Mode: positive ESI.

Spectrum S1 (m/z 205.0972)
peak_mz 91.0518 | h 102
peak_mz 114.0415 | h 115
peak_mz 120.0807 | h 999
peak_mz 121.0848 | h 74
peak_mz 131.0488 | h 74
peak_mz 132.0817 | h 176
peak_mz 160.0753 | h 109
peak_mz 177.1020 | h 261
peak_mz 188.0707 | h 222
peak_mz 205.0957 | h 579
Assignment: The ion is C11H13N2O2+. Estimated probability 1.00. Retention 1.3 min.
Peak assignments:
  120.0807 C8H10N+ loss of C3H3NO2
  131.0488 C9H7O+ loss of C2H6N2O
  132.0817 C9H10N+ loss of C2H3NO2
  160.0753 C10H10NO+ loss of CH3NO
  177.1020 C10H13N2O+ loss of CO
  188.0707 C11H10NO2+ loss of NH3
  205.0957 C11H13N2O2+ precursor

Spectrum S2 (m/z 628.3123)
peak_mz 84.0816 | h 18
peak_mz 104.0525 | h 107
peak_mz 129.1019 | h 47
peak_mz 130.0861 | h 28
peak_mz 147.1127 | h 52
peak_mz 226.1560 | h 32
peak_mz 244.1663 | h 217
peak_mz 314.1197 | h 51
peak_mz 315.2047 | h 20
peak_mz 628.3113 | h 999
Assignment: Ion C27H46N7O8S+, likely [M+H]+ of C27H45N7O8S; structure open. Likely class: Polypeptides. Estimated probability 0.96. Retention 1.4 min.
Peak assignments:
  84.0816 C5H10N+
  104.0525 C4H10NS+
  129.1019 C6H13N2O+
  130.0861 C6H12NO2+
  147.1127 C6H15N2O2+
  244.1663 C11H22N3O3+
  628.3113 C27H46N7O8S+ precursor
Candidates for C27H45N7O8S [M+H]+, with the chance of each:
  CSCCC(NC(=O)C(C)NC(=O)C1CCC(=O)N1)C(=O)NC(C)C(=O)N1CCCC1C(=O)NC(CCCCN)C(=O)O (in silico) (20%)
  not listed (80%)

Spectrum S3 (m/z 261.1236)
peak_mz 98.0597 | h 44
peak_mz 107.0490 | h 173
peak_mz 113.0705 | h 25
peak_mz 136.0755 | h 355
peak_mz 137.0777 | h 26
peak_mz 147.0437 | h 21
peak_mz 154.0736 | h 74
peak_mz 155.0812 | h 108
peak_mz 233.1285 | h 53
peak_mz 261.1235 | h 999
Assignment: C14H16N2O3, [M+H]+: cyclo(tyrosyl-prolyl) or an isomer (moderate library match). O=C1C(Cc2ccc(O)cc2)N=C(O)C2CCCN12. Class: Carboxylic acids and derivatives. Retention 1.5 min.
Peak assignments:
  98.0597 C5H8NO+
  107.0490 C7H7O+
  113.0705 C5H9N2O+
  136.0755 C8H10NO+
  147.0437 C9H7O2+
  154.0736 C7H10N2O2+•
  155.0812 C7H11N2O2+
  233.1285 C13H17N2O2+ loss of CO
  261.1235 C14H17N2O3+ precursor

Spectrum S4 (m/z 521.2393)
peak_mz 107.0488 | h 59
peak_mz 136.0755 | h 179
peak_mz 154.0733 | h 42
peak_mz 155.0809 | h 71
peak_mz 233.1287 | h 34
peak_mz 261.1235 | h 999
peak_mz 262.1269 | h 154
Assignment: The ion is C28H33N4O6+. Likely class: Carboxylic acids and derivatives. Estimated probability 1.00. Retention 1.5 min.
Peak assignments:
  107.0488 C7H7O+
  136.0755 C8H10NO+
  155.0809 C7H11N2O2+
  261.1235 C14H17N2O3+

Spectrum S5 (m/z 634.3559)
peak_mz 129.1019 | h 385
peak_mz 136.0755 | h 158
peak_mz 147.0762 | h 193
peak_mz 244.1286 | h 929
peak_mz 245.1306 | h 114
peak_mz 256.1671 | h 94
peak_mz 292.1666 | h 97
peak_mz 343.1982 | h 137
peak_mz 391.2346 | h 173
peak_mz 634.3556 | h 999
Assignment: Ion C30H48N7O8+, likely [M+H]+ of C30H47N7O8; structure open. Likely class: Carboxylic acids and derivatives. Estimated probability 0.97. Retention 1.6 min.
Peak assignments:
  129.1019 C6H13N2O+
  136.0755 C8H10NO+
  147.0762 C5H11N2O3+
  343.1982 C15H27N4O5+
  634.3556 C30H48N7O8+ precursor
Candidates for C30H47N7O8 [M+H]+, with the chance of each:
  CC(C)C(NC(=O)C(CCCCN)NC(=O)C(N)Cc1ccc(O)cc1)C(=O)N1CCCC1C(=O)NC(CCC(N)=O)C(=O)O (in silico) (21%)
  CC(C)C(NC(=O)C(Cc1ccc(O)cc1)NC(=O)C(N)CCCCN)C(=O)N1CCCC1C(=O)NC(CCC(N)=O)C(=O)O (in silico) (4%)
  not listed (75%)

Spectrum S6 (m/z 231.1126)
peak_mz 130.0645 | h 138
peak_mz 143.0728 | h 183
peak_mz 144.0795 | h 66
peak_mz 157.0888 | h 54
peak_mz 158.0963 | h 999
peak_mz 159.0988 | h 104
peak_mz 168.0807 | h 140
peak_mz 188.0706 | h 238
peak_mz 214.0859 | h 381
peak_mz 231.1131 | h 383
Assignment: C13H14N2O2, seen as [M+H]+. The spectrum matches Tetrahydroharman-3-carboxylic acid, c1ccc2c3c([nH]c2c1)C(C)NC(C(=O)O)C3 (MSI level 2). (Alkaloids and derivatives / Harmala alkaloids). Retention 1.6 min.
Peak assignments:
  130.0645 C9H8N+ indolylmethyl (quinolinium)
  143.0728 C10H9N+•
  144.0795 C10H10N+ loss of C3H5NO2
  158.0963 C11H12N+ loss of C2H3NO2
  168.0807 C12H10N+ loss of CH5NO2
  188.0706 C11H10NO2+ loss of C2H5N
  214.0859 C13H12NO2+ loss of NH3
  231.1131 C13H15N2O2+ precursor

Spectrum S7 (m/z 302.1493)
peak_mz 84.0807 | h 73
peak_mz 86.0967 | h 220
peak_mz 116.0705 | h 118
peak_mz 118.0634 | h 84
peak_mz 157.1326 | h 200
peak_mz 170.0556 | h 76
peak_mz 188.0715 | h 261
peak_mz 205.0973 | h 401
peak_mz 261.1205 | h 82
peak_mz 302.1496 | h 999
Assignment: The ion is C16H20N3O3+. Likely class: Carboxylic acids and derivatives. Estimated probability 0.98. Retention 1.6 min.
Peak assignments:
  84.0807 C5H10N+
  86.0967 C5H12N+
  116.0705 C5H10NO2+
  170.0556 C6H8N3O3+
  188.0715 C11H10NO2+
  205.0973 C11H13N2O2+ loss of C5H7NO
  302.1496 C16H20N3O3+ precursor

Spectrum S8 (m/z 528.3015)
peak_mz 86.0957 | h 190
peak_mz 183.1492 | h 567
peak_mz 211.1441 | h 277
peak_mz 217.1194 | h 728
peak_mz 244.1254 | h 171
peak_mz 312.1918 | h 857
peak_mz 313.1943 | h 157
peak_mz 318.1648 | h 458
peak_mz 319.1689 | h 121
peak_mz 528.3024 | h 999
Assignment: Ion C24H42N5O8+, likely [M+H]+ of C24H41N5O8; structure open. Likely class: Polypeptides. Estimated probability 0.95. Retention 1.7 min.
Peak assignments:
  86.0957 C5H12N+
  183.1492 C10H19N2O+
  211.1441 C11H19N2O2+
  217.1194 C9H17N2O4+
  244.1254 C5H18N5O6+
  312.1918 C15H26N3O4+
  318.1648 C13H24N3O6+
  528.3024 C24H42N5O8+ precursor
Candidates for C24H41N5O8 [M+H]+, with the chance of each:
  CCC(C)C(NC(=O)C1CCCN1)C(=O)NC(C(=O)N1CCCC1C(=O)NC(C(=O)O)C(C)O)C(C)O (in silico) (8%)
  CC(C)CC(NC(=O)C1CCCN1)C(=O)NC(C(=O)N1CCCC1C(=O)NC(C(=O)O)C(C)O)C(C)O (in silico) (5%)
  not listed (87%)

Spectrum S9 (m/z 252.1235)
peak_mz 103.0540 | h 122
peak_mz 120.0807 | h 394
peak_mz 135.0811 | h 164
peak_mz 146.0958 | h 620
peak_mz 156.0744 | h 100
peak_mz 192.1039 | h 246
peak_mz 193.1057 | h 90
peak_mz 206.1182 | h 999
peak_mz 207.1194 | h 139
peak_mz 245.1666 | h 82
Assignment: Ion C13H18NO4+, likely [M+H]+ of C13H17NO4; structure open. Likely class: Carboxylic acids and derivatives. Estimated probability 0.96. Retention 1.7 min.
Peak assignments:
  103.0540 C8H7+
  120.0807 C8H10N+
  135.0811 C9H11O+
  146.0958 C10H12N+
  206.1182 C12H16NO2+ loss of CH2O2

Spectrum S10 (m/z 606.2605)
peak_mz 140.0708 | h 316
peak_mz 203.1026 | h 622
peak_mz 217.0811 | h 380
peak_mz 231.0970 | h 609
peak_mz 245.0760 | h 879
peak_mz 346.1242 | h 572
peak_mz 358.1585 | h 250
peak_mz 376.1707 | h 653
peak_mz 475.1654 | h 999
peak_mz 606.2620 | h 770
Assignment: Ion C24H40N5O13+, likely [M+H]+ of C24H39N5O13; structure open. Estimated probability 0.97. Retention 1.8 min.
Peak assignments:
  140.0708 C7H10NO2+
  203.1026 C8H15N2O4+
  217.0811 C8H13N2O5+
  231.0970 C9H15N2O5+
  245.0760 C9H13N2O6+
  346.1242 C13H20N3O8+
  376.1707 C15H26N3O8+
  475.1654 C18H27N4O11+
  606.2620 C24H40N5O13+ precursor
Candidates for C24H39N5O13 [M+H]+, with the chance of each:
  CCC(C)C(NC(=O)C(CCC(=O)O)NC(=O)C(CC(=O)O)NC(=O)C(CCC(=O)O)NC(=O)C(N)C(C)O)C(=O)O (in silico) (6%)
  CC(C)CC(NC(=O)C(CCC(=O)O)NC(=O)C(CC(=O)O)NC(=O)C(CCC(=O)O)NC(=O)C(N)C(C)O)C(=O)O (in silico) (4%)
  not listed (90%)

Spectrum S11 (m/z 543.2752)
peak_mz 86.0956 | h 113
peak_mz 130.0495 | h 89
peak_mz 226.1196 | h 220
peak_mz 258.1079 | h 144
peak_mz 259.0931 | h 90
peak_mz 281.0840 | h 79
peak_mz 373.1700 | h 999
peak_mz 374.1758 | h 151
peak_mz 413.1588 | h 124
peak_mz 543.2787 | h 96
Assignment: Ion C23H39N6O9+, likely [M+H]+ of C23H38N6O9; structure open. Estimated probability 0.96. Retention 1.8 min.
Peak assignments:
  86.0956 C5H12N+
  130.0495 C5H8NO3+
  258.1079 C10H16N3O5+
  413.1588 C21H23N3O6+•
  543.2787 C23H39N6O9+ precursor
Candidates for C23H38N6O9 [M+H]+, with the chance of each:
  CCC(C)C(NC(=O)CN)C(=O)N1CCCC1C(=O)NC(CCC(N)=O)C(=O)NC(CCC(=O)O)C(=O)O (in silico) (12%)
  CC(C)CC(NC(=O)CN)C(=O)N1CCCC1C(=O)NC(CCC(N)=O)C(=O)NC(CCC(=O)O)C(=O)O (in silico) (9%)
  not listed (79%)

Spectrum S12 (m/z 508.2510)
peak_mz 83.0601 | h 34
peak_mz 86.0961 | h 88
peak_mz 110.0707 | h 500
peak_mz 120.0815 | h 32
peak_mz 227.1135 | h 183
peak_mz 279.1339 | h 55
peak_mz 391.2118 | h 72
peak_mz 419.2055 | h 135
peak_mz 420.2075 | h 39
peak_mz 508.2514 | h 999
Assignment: Ion C22H34N7O7+, likely [M+H]+ of C22H33N7O7; structure open. Likely class: Polypeptides. Estimated probability 0.91. Retention 1.9 min.
Peak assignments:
  83.0601 C4H7N2+
  86.0961 C5H12N+
  110.0707 C5H8N3+
  120.0815 C8H10N+
  419.2055 C19H27N6O5+ loss of C3H7NO2
  508.2514 C22H34N7O7+ precursor
Candidates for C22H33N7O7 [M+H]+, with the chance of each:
  CCC(C)C(NC(=O)CNC(=O)C1CCC(=O)N1)C(=O)NC(Cc1cnc[nH]1)C(=O)NC(C)C(=O)O (in silico) (21%)
  not listed (79%)

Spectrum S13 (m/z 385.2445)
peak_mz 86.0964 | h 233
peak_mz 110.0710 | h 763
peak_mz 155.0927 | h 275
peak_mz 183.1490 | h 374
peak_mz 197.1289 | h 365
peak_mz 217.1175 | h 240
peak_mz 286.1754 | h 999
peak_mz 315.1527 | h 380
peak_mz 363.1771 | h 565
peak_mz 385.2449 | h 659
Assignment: Ion C18H33N4O5+, likely [M+H]+ of C18H32N4O5; structure open. Likely class: Polypeptides. Estimated probability 0.94. Retention 2.0 min.
Peak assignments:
  86.0964 C5H12N+
  110.0710 C5H8N3+
  155.0927 C6H11N4O+
  183.1490 C10H19N2O+
  197.1289 C10H17N2O2+
  217.1175 C9H17N2O4+
  286.1754 C13H24N3O4+ loss of C5H9NO
  385.2449 C18H33N4O5+ precursor
Candidates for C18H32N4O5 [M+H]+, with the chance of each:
  CC(C)CC(NC(=O)C1CCCN1C(=O)C(N)C(C)C)C(=O)NCC(=O)O (in silico) (15%)
  CCC(C)C(NC(=O)C1CCCN1C(=O)C(N)C(C)C)C(=O)NCC(=O)O (in silico) (4%)
  not listed (81%)

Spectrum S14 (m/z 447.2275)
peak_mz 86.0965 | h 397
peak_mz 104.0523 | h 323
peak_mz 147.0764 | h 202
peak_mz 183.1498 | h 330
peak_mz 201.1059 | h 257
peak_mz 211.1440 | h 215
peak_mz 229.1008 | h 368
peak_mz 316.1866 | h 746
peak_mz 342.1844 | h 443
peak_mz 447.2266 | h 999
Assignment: Ion C19H35N4O6S+, likely [M+H]+ of C19H34N4O6S; structure open. Estimated probability 0.97. Retention 2.1 min.
Peak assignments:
  86.0965 C5H12N+
  104.0523 C4H10NS+
  147.0764 C5H11N2O3+
  183.1498 C10H19N2O+
  201.1059 C9H17N2OS+
  211.1440 C11H19N2O2+
  316.1866 C14H26N3O5+
  342.1844 C16H28N3O3S+
  447.2266 C19H35N4O6S+ precursor
Candidates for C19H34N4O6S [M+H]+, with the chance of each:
  CSCCC(N)C(=O)N1CCCC1C(=O)NC(CC(C)C)C(=O)NC(CO)C(=O)O (in silico) (8%)
  CCC(C)C(NC(=O)C1CCCN1C(=O)C(N)CCSC)C(=O)NC(CO)C(=O)O (in silico) (7%)
  not listed (85%)

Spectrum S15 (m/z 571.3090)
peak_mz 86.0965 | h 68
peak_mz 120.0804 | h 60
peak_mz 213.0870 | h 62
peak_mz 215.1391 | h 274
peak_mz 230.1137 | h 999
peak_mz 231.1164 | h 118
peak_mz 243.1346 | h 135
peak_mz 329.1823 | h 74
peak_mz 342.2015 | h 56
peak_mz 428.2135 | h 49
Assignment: Ion C25H43N6O9+, likely [M+H]+ of C25H42N6O9; structure open. Likely class: Polypeptides. Estimated probability 0.96. Retention 2.2 min.
Peak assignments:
  86.0965 C5H12N+
  120.0804 C8H10N+
  215.1391 C10H19N2O3+
  230.1137 C9H16N3O4+
  342.2015 C16H28N3O5+
  428.2135 C18H30N5O7+
Candidates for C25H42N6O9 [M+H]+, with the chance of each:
  CCC(C)C(NC(=O)C(N)CCC(=O)O)C(=O)NC(C(=O)N1CCCC1C(=O)NC(CC(N)=O)C(=O)O)C(C)C (49%)
  not listed (51%)

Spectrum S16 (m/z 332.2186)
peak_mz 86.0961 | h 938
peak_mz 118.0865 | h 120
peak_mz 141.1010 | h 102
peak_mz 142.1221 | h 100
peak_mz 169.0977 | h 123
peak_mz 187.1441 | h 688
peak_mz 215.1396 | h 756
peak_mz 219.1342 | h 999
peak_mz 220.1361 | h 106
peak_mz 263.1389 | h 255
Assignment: Ion C15H30N3O5+, likely [M+H]+ of C15H29N3O5; structure open. Likely class: Polypeptides. Estimated probability 0.96. Retention 2.2 min.
Peak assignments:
  86.0961 C5H12N+
  118.0865 C5H12NO2+
  141.1010 C7H13N2O+
  142.1221 C8H16NO+
  169.0977 C8H13N2O2+
  187.1441 C9H19N2O2+
  215.1396 C10H19N2O3+
  219.1342 C9H19N2O4+
Candidates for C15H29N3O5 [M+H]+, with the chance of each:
  Ile-Thr-Val, CCC(C)C(N)C(=O)NC(C(=O)NC(C(=O)O)C(C)C)C(C)O (28%)
  Leu-Thr-Val, CC(C)CC(N)C(=O)NC(C(=O)NC(C(=O)O)C(C)C)C(C)O (18%)
  not listed (54%)

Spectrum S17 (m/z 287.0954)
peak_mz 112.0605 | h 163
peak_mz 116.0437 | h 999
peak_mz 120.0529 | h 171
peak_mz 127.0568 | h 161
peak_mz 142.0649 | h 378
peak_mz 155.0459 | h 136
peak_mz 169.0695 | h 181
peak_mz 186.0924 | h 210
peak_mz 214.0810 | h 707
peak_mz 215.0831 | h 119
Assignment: Unknown. Retention 2.3 min.

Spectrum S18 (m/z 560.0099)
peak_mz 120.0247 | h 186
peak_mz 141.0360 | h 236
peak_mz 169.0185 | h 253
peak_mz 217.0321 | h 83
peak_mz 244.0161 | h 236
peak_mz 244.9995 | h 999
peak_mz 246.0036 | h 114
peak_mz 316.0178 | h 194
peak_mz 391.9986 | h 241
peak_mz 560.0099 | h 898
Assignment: Not annotated. Retention 2.4 min.

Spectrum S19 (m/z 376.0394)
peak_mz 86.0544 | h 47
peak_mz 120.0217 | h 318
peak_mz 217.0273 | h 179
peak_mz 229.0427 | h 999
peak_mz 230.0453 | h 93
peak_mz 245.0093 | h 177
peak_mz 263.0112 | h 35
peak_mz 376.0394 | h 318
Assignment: Unassigned. Retention 2.6 min.

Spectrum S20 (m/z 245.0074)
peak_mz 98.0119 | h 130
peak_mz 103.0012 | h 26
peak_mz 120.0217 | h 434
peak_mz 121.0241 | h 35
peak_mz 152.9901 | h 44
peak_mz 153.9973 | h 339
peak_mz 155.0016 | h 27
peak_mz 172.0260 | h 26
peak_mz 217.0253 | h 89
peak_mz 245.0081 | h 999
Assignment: No annotation. Retention 2.6 min.

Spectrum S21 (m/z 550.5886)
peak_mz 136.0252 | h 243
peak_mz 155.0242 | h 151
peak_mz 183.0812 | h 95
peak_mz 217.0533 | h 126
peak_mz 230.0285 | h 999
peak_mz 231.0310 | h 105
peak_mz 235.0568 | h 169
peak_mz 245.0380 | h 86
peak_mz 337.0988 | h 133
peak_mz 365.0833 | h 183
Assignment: Not annotated. Retention 2.7 min.

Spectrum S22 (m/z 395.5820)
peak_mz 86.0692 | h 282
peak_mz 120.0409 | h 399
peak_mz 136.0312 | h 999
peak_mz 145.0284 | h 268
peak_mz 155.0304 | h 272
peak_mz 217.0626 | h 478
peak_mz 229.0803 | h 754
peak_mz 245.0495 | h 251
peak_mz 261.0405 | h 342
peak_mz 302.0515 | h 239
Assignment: No annotation. Retention 2.7 min.

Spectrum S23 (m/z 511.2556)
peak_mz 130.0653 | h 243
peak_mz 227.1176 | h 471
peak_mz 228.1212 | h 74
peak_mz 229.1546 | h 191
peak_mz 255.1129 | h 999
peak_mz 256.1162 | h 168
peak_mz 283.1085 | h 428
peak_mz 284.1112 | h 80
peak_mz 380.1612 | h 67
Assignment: Ion C27H35N4O6+, likely [M+H]+ of C27H34N4O6; structure open. Estimated probability 0.96. Retention 3.0 min.
Peak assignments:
  130.0653 C9H8N+
  227.1176 C14H15N2O+
  229.1546 C11H21N2O3+
  255.1129 C15H15N2O2+
  283.1085 C16H15N2O3+
  380.1612 C21H22N3O4+

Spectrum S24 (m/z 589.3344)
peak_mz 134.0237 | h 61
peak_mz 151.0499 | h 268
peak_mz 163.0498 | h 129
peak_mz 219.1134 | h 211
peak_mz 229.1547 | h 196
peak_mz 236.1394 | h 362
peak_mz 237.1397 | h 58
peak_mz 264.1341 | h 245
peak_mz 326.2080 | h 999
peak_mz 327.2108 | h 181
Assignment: Ion C29H45N6O7+, likely [M+H]+ of C29H44N6O7; structure open. Estimated probability 0.94. Retention 3.0 min.
Peak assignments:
  134.0237 C7H4NO2+
  151.0499 C7H7N2O2+
  163.0498 C8H7N2O2+
  219.1134 C12H15N2O2+
  229.1547 C11H21N2O3+
  236.1394 C12H18N3O2+
  237.1397 C16H17N2+
  264.1341 C13H18N3O3+
  326.2080 C16H28N3O4+

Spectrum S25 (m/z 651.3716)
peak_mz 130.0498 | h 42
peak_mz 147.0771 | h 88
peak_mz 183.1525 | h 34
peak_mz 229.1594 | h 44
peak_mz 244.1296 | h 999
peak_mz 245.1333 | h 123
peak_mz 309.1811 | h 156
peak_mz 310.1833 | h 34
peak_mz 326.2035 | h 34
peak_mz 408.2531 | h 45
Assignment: Ion C31H51N6O9+, likely [M+H]+ of C31H50N6O9; structure open. Estimated probability 0.91. Retention 3.1 min.
Peak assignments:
  130.0498 C5H8NO3+
  147.0771 C5H11N2O3+
  229.1594 C16H21O+
  244.1296 C10H18N3O4+
  408.2531 C26H34NO3+

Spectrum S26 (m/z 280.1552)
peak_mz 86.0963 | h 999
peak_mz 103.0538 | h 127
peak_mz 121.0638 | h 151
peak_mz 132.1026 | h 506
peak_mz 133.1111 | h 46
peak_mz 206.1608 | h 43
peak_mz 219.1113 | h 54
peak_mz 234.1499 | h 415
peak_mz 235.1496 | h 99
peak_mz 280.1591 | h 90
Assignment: The ion is C15H22NO4+. Likely class: Carboxylic acids and derivatives. Estimated probability 1.00. Retention 3.1 min.
Peak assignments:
  86.0963 C5H12N+
  103.0538 C8H7+
  121.0638 C8H9O+
  132.1026 C6H14NO2+
  234.1499 C14H20NO2+ loss of CH2O2

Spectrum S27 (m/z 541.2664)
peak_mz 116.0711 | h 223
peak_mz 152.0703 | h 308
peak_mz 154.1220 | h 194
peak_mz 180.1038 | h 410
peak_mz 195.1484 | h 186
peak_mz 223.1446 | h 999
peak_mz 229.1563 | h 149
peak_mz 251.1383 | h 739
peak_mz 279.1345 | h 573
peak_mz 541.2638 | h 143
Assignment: Unassigned. Retention 3.1 min.

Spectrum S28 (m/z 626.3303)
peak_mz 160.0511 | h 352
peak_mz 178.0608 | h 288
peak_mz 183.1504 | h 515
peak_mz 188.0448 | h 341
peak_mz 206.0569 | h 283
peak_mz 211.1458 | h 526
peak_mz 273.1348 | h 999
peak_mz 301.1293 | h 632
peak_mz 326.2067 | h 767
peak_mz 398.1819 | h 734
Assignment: Ion C31H44N7O7+, likely [M+H]+ of C31H43N7O7; structure open. Likely class: Carboxylic acids and derivatives. Estimated probability 0.96. Retention 3.2 min.
Peak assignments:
  160.0511 C8H6N3O+
  178.0608 C8H8N3O2+
  183.1504 C10H19N2O+
  188.0448 C9H6N3O2+
  398.1819 C20H24N5O4+

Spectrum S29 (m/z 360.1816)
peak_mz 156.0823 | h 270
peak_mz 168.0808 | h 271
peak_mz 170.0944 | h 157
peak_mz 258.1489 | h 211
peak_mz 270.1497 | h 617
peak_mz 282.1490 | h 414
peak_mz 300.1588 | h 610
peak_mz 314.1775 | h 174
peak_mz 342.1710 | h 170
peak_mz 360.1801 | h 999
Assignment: Ion C20H26NO5+, likely [M+H]+ of C20H25NO5; structure open. Estimated probability 0.94. Retention 3.2 min.
Peak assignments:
  168.0808 C12H10N+
  258.1489 C16H20NO2+
  270.1497 C17H20NO2+ loss of C3H6O3
  282.1490 C18H20NO2+ loss of C2H6O3
  300.1588 C18H22NO3+ loss of C2H4O2
  342.1710 C20H24NO4+ loss of H2O
  360.1801 C20H26NO5+ precursor

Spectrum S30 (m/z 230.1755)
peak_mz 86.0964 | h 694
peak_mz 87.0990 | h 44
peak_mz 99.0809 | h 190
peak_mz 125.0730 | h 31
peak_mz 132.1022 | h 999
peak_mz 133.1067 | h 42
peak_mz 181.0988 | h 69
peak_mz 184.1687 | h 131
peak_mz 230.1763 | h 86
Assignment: Ion C12H24NO3+, likely [M+H]+ of C12H23NO3; structure open. Likely class: Carboxylic acids and derivatives. Estimated probability 0.99. Retention 3.2 min.
Peak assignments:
  86.0964 C5H12N+
  99.0809 C6H11O+
  132.1022 C6H14NO2+ loss of C6H10O
  184.1687 C11H22NO+ loss of CH2O2
  230.1763 C12H24NO3+ precursor

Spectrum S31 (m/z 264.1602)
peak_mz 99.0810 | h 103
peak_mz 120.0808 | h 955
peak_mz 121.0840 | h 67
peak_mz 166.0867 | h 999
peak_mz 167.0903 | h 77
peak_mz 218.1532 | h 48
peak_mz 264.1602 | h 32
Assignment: Level 2: Phe-C6:0 | C15H21NO3 | [M+H]+ | CCCCCC(=O)NC(Cc1ccccc1)C(=O)O No standard was run, so an isomer is possible. Retention 3.3 min.
Peak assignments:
  99.0810 C6H11O+
  120.0808 C8H10N+ phenylalanine immonium
  166.0867 C9H12NO2+ loss of C6H10O
  218.1532 C14H20NO+ loss of CH2O2
  264.1602 C15H22NO3+ precursor

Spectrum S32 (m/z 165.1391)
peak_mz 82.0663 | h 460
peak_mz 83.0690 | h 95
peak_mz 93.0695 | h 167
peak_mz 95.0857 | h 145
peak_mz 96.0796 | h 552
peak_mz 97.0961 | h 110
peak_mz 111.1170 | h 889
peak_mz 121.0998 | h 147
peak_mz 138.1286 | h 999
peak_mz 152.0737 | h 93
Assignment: Ion C10H17N2+, likely [M+H]+ of C10H16N2; structure open. Estimated probability 0.94. Retention 3.3 min.
Peak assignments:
  82.0663 C5H8N+ loss of C5H9N
  93.0695 C7H9+ loss of C3H8N2
  95.0857 C7H11+ loss of C3H6N2
  96.0796 C6H10N+ loss of C4H7N
  111.1170 C8H15+ loss of C2H2N2
  138.1286 C9H16N+ loss of HCN
Candidates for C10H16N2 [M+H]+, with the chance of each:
  2,5-diisocyano-2,5-dimethylhexane, [C-]#[N+]C(C)(C)CCC(C)(C)[N+]#[C-] (30%)
  1,8-diisocyanooctane, [C-]#[N+]CCCCCCCC[N+]#[C-] (15%)
  2,2,5,5-tetramethylhexanedinitrile, CC(C)(C#N)CCC(C)(C)C#N (11%)
  2,5-diisocyano-2,4-dimethylhexane, [C-]#[N+]C(C)C(C)CC(C)(C)[N+]#[C-] (5%)
  not listed (39%)

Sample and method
Source given for the study: Homo sapiens
MS platform: maXis
Study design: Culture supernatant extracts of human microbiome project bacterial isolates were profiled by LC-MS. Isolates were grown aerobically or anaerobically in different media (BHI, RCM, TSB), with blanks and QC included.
Material: culture supernatant
Strain: Bifidobacterium breve EX336960VC18
Extract: SPE, 100% methanol elution
Method: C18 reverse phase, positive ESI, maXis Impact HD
Setting: anaerobic
Medium: tryptic soy broth
Title: HMP cultures full set
Tags: bacteria, cultures, gut
